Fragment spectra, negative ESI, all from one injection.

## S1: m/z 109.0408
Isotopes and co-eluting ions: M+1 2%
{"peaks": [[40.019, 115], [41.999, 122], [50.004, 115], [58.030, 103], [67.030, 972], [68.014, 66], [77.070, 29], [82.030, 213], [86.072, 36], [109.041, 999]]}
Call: Ion C5H5N2O-, likely [M-H]- of C5H6N2O; structure open. Confidence 0.99. Observed at 0.3 min. CE 77.
Peaks:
- 40.019: C2H2N- loss of C3H3NO
- 41.999: CNO- loss of C4H5N
- 50.004: C3N- loss of C2H5NO
- 67.030: C3H3N2- loss of C2H2O
- 68.014: C3H2NO- loss of C2H3N
- 82.030: C4H4NO- loss of HCN
- 109.041: precursor
Candidates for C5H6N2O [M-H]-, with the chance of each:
- 0.31 N-[(Z)-2-cyanoethenyl]acetamide, CC(=O)NC=CC#N
- 0.08 N-(1-cyanoethenyl)acetamide, C=C(C#N)NC(C)=O
- 0.61 none of these

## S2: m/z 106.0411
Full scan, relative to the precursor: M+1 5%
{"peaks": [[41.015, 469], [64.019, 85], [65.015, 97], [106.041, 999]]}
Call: Ion C5H4N3-, likely [M-H]- of C5H5N3; structure open. Confidence 0.90. Observed at 0.2 min. CE 77.
Peaks:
- 64.019: C4H2N- loss of CH2N2
- 65.015: C3HN2- loss of C2H3N
- 106.041: precursor
Candidates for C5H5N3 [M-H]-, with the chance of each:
- 0.11 5-ethynyl-1H-imidazol-2-amine, C#Cc1cnc(N)[nH]1
- 0.04 CC(CC#N)=NC#N (in silico)
- 0.85 none of these

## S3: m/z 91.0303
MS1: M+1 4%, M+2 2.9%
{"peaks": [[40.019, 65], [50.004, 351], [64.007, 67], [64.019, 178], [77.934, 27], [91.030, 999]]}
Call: Ion formula C5H3N2-; adduct and structure open. Confidence 1.00. Observed at 0.2 min. CE 77.
Peaks:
- 50.004: C3N- loss of C2H3N
- 64.007: C3N2-•
- 64.019: C4H2N- loss of HCN
- 91.030: precursor

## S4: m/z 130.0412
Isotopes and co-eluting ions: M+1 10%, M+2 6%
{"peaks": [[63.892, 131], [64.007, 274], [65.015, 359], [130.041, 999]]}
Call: Ion C7H4N3-, likely [M-H]- of C7H5N3; structure open. Confidence 0.90. Observed at 0.2 min. CE 77.
Peaks:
- 64.007: C3N2-•
- 65.015: C3HN2- loss of C4H3N
- 130.041: precursor
Candidates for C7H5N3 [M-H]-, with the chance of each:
- 0.07 1,4,9-triazabicyclo[5.3.0]deca-2,3,5,7,9-pentaene, C1=Cn2cncc2C=CN=1
- 0.03 1,4,10-triazabicyclo[5.3.0]deca-2,3,5,7,9-pentaene, C1=Cn2nccc2C=CN=1
- 0.90 none of these

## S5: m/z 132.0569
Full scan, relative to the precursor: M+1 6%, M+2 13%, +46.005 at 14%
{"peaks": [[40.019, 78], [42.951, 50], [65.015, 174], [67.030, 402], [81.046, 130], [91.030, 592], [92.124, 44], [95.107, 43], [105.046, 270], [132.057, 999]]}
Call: Ion formula C7H6N3-; adduct and structure open. Confidence 1.00. Observed at 0.2 min. CE 77.
Peaks:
- 40.019: C2H2N- loss of C5H4N2
- 65.015: C3HN2- loss of C4H5N
- 67.030: C3H3N2- loss of C4H3N
- 91.030: C5H3N2- loss of C2H3N
- 105.046: C6H5N2- loss of HCN
- 132.057: precursor

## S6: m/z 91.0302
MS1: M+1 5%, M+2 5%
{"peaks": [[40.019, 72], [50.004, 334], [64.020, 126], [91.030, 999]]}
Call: Ion formula C5H3N2-; adduct and structure open. Confidence 1.00. Observed at 0.3 min. CE 77.
Peaks:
- 50.004: C3N- loss of C2H3N
- 64.020: C4H2N- loss of HCN
- 91.030: precursor

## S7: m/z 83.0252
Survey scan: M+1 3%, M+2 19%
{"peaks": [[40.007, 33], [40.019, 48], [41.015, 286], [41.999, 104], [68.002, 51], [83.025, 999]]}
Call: Ion C3H3N2O-, likely [M-H]- of C3H4N2O; structure open. Confidence 0.98. Observed at 0.2 min. CE 77.
Peaks:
- 40.019: C2H2N- loss of HNCO
- 41.999: CNO- loss of C2H3N
- 68.002: C2N2O-•
- 83.025: precursor
Candidates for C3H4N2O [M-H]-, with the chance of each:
- 0.25 N-cyanoacetamide, CC(=O)NC#N
- 0.75 none of these

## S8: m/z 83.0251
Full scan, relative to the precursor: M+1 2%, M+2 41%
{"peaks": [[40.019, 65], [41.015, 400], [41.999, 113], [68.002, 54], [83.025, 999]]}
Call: Ion C3H3N2O-, likely [M-H]- of C3H4N2O; structure open. Confidence 0.98. Observed at 0.3 min. CE 77.
Peaks:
- 40.019: C2H2N- loss of HNCO
- 41.999: CNO- loss of C2H3N
- 68.002: C2N2O-•
- 83.025: precursor
Candidates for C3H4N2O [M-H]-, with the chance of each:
- 0.25 N-cyanoacetamide, CC(=O)NC#N
- 0.75 none of these

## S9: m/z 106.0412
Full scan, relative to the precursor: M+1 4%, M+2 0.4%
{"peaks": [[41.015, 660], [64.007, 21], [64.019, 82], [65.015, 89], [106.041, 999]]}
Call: Ion C5H4N3-, likely [M-H]- of C5H5N3; structure open. Confidence 0.90. Observed at 0.2 min. CE 77.
Peaks:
- 64.019: C4H2N- loss of CH2N2
- 65.015: C3HN2- loss of C2H3N
- 106.041: precursor
Candidates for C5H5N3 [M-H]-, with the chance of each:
- 0.11 5-ethynyl-1H-imidazol-2-amine, C#Cc1cnc(N)[nH]1
- 0.04 CC(CC#N)=NC#N (in silico)
- 0.85 none of these

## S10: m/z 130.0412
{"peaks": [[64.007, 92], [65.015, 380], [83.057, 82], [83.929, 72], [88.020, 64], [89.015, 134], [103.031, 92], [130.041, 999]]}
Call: Ion formula C7H4N3-; adduct and structure open. Confidence 1.00. Observed at 0.2 min. CE 77.
Peaks:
- 64.007: C3N2-•
- 65.015: C3HN2- loss of C4H3N
- 130.041: precursor

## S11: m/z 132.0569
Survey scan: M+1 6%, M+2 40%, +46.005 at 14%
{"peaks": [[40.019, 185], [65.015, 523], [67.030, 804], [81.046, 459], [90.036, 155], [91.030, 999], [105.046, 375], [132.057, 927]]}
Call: Ion formula C7H6N3-; adduct and structure open. Confidence 1.00. Observed at 0.2 min. CE 77.
Peaks:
- 40.019: C2H2N- loss of C5H4N2
- 65.015: C3HN2- loss of C4H5N
- 67.030: C3H3N2- loss of C4H3N
- 90.036: C6H4N- loss of CH2N2
- 91.030: C5H3N2- loss of C2H3N
- 105.046: C6H5N2- loss of HCN
- 132.057: precursor

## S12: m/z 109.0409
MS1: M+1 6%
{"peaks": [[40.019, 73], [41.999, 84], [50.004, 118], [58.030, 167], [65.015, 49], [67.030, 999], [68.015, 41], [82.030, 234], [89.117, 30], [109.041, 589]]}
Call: Ion C5H5N2O-, likely [M-H]- of C5H6N2O; structure open. Confidence 0.99. Observed at 0.2 min. CE 77.
Peaks:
- 40.019: C2H2N- loss of C3H3NO
- 41.999: CNO- loss of C4H5N
- 50.004: C3N- loss of C2H5NO
- 65.015: C3HN2- loss of C2H4O
- 67.030: C3H3N2- loss of C2H2O
- 68.015: C3H2NO- loss of C2H3N
- 82.030: C4H4NO- loss of HCN
- 109.041: precursor
Candidates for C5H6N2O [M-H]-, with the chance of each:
- 0.31 N-[(Z)-2-cyanoethenyl]acetamide, CC(=O)NC=CC#N
- 0.08 N-(1-cyanoethenyl)acetamide, C=C(C#N)NC(C)=O
- 0.61 none of these

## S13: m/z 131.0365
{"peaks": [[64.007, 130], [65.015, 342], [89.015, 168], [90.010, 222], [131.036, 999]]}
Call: Ion formula C6H3N4-; adduct and structure open. Likely class: Organonitrogen compounds. Confidence 1.00. Observed at 0.2 min. CE 77.
Peaks:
- 64.007: C3N2-•
- 65.015: C3HN2- loss of C3H2N2
- 90.010: C4N3- loss of C2H3N
- 131.036: precursor

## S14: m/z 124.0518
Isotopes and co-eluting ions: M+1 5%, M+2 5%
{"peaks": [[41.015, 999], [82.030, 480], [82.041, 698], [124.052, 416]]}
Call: Ion formula C5H6N3O-; adduct and structure open. Confidence 1.00. Observed at 0.3 min. CE 77.
Peaks:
- 82.030: C4H4NO- loss of CH2N2
- 82.041: C3H4N3- loss of C2H2O
- 124.052: precursor

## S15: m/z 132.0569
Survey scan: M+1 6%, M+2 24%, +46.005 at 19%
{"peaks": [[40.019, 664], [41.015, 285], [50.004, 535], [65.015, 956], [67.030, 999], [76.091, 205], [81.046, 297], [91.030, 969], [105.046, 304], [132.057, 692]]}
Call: Ion C7H6N3-, likely [M-H]- of C7H7N3; structure open. Confidence 0.96. Observed at 0.3 min. CE 77.
Peaks:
- 40.019: C2H2N- loss of C5H4N2
- 50.004: C3N- loss of C4H6N2
- 65.015: C3HN2- loss of C4H5N
- 67.030: C3H3N2- loss of C4H3N
- 91.030: C5H3N2- loss of C2H3N
- 105.046: C6H5N2- loss of HCN
- 132.057: precursor
Candidates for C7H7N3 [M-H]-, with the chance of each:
- 0.09 imidazo[1,2-a]pyridin-5-amine, Nc1cccc2nccn12
- 0.08 1-(1H-pyrrol-2-yl)imidazole, c1c[nH]c(-n2ccnc2)c1
- 0.03 1-(1H-pyrrol-3-yl)imidazole, c1cn(-c2cc[nH]c2)cn1
- 0.80 none of these

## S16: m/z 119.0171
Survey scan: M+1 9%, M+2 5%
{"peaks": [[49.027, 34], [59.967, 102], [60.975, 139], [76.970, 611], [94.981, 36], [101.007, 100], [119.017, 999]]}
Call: Ion formula probably C4H7O2S-. Confidence 0.51. Observed at 0.2 min. CE 77.
Peaks:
- 60.975: CHOS- loss of C3H6O
- 76.970: CHO2S- loss of C3H6
- 101.007: C4H5OS- loss of H2O
- 119.017: precursor

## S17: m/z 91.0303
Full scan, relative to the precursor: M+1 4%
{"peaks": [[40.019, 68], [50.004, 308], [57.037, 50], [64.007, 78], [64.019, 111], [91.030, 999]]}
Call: Ion formula C5H3N2-; adduct and structure open. Confidence 1.00. Observed at 0.2 min. CE 77.
Peaks:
- 50.004: C3N- loss of C2H3N
- 64.007: C3N2-•
- 64.019: C4H2N- loss of HCN
- 91.030: precursor

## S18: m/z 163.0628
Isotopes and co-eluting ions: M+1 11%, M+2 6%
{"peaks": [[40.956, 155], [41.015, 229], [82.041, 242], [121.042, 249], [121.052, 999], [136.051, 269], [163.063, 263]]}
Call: Ion C7H7N4O-, likely [M-H]- of C7H8N4O; structure open. Confidence 0.98. Observed at 0.3 min. CE 77.
Peaks:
- 82.041: C3H4N3- loss of C4H3NO
- 121.052: C5H5N4- loss of C2H2O
- 136.051: C6H6N3O- loss of HCN
- 163.063: precursor
Candidates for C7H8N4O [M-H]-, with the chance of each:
- 0.11 2,5-dimethyl-1H-[1,2,4]triazolo[1,5-a]pyrimidin-7-one, Cc1cc(=O)n2[nH]c(C)nc2n1
- 0.04 2-amino-5-methyl-6H-pyrazolo[1,5-a]pyrimidin-7-one, CC1=Nc2cc(N)nn2C(=O)C1
- 0.85 none of these

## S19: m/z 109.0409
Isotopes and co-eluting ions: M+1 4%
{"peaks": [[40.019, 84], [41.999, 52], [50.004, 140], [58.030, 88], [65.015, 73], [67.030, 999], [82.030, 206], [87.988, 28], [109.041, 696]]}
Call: Ion C5H5N2O-, likely [M-H]- of C5H6N2O; structure open. Confidence 0.99. Observed at 0.2 min. CE 77.
Peaks:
- 40.019: C2H2N- loss of C3H3NO
- 41.999: CNO- loss of C4H5N
- 50.004: C3N- loss of C2H5NO
- 65.015: C3HN2- loss of C2H4O
- 67.030: C3H3N2- loss of C2H2O
- 82.030: C4H4NO- loss of HCN
- 109.041: precursor
Candidates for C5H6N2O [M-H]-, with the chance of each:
- 0.31 N-[(Z)-2-cyanoethenyl]acetamide, CC(=O)NC=CC#N
- 0.08 N-(1-cyanoethenyl)acetamide, C=C(C#N)NC(C)=O
- 0.61 none of these

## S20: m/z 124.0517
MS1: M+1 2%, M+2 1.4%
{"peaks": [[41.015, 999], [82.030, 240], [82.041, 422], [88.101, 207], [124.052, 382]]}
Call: Ion formula C5H6N3O-; adduct and structure open. Confidence 1.00. Observed at 0.2 min. CE 77.
Peaks:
- 82.030: C4H4NO- loss of CH2N2
- 82.041: C3H4N3- loss of C2H2O
- 124.052: precursor

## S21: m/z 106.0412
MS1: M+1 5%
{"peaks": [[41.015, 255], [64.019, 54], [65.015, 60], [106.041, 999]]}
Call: Ion formula C5H4N3-; adduct and structure open. Confidence 1.00. Observed at 0.3 min. CE 77.
Peaks:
- 64.019: C4H2N- loss of CH2N2
- 65.015: C3HN2- loss of C2H3N
- 106.041: precursor

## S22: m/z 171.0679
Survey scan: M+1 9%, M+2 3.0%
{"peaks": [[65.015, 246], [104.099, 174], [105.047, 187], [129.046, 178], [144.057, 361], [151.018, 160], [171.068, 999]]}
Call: Ion C9H7N4-, likely [M-H]- of C9H8N4; structure open. Confidence 0.92. Observed at 0.3 min. CE 77.
Peaks:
- 65.015: C3HN2-
- 129.046: C8H5N2- loss of CH2N2
- 144.057: C8H6N3- loss of HCN
- 171.068: precursor

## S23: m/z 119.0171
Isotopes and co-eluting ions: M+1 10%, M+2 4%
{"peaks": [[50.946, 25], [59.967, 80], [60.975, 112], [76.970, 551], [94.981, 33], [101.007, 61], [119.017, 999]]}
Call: Ion formula probably C4H7O2S-. Likely class: Sulfonyls. Confidence 0.51. Observed at 0.3 min. CE 77.
Peaks:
- 60.975: CHOS- loss of C3H6O
- 76.970: CHO2S- loss of C3H6
- 101.007: C4H5OS- loss of H2O
- 119.017: precursor

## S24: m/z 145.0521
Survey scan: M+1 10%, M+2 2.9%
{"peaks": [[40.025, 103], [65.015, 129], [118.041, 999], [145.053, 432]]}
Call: Ion C7H5N4-, likely [M-H]- of C7H6N4; structure open. Confidence 0.91. Observed at 0.2 min. CE 77.
Peaks:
- 65.015: C3HN2- loss of C4H4N2
- 118.041: C6H4N3- loss of HCN
- 145.053: precursor

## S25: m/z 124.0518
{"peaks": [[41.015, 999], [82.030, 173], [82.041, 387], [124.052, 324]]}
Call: Ion C5H6N3O-, likely [M-H]- of C5H7N3O; structure open. Confidence 0.98. Observed at 0.2 min. CE 77.
Peaks:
- 82.030: C4H4NO- loss of CH2N2
- 82.041: C3H4N3- loss of C2H2O
- 124.052: precursor
Candidates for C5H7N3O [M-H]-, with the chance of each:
- 0.06 CC1=NC(=N)NC(=O)C1 (in silico)
- 0.04 6-amino-2-imino-3H-pyridin-4-ol, N=C1CC(O)=CC(N)=N1
- 0.90 none of these

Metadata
Organism or sample type: Escherichia coli
Acquired on: Thermo Orbitrap Exploris 240
Preparation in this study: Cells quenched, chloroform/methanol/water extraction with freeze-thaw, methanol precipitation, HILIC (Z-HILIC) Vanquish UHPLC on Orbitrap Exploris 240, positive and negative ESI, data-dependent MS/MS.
Strain: clinical isolate
Material: bacterial cell pellet
Treatment: untreated growth control
Time: 2 h
Data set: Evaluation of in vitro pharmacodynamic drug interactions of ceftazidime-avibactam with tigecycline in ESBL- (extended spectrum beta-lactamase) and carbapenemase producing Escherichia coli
